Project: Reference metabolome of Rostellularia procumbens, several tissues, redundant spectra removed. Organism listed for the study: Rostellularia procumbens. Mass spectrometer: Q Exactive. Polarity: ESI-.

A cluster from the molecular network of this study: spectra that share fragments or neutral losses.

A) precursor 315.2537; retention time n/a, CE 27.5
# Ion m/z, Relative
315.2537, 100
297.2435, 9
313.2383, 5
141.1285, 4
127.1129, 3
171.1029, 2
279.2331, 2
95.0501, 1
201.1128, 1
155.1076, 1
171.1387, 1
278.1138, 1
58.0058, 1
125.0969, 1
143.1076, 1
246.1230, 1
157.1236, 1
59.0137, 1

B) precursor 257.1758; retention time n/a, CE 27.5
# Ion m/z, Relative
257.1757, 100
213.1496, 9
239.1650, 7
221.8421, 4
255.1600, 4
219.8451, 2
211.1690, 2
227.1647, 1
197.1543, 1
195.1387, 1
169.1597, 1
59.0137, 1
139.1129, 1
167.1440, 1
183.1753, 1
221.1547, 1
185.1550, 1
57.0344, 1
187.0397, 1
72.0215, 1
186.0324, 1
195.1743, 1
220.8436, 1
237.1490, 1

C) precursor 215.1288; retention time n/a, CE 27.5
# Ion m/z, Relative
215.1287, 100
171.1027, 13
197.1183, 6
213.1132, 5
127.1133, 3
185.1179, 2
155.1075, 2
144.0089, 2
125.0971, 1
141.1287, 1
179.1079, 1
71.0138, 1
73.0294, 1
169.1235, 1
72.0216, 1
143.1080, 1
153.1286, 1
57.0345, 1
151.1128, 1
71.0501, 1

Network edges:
C to A: +100.1249, +C7H16
C to B: +42.0470, +C3H6

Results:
A: Neutral losses: H2O (water) to 297.2435, H4O2 (two waters) to 279.2331. [M-H]- of 9,10-Dihydroxystearic acid (C18H36O4); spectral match. CCCCCCCCC(O)C(O)CCCCCCCC(=O)O Shorthand FA 18:0;O2. Chain, branch and double-bond positions are not determined. (Fatty Acyls)
C: The ion is C11H19O4-.
B: Main product ions: 239.1650 C14H23O3-, 227.1647 C13H23O3-, 213.1496 C12H21O3-. The ion is C14H25O4-. (p = 1.00)
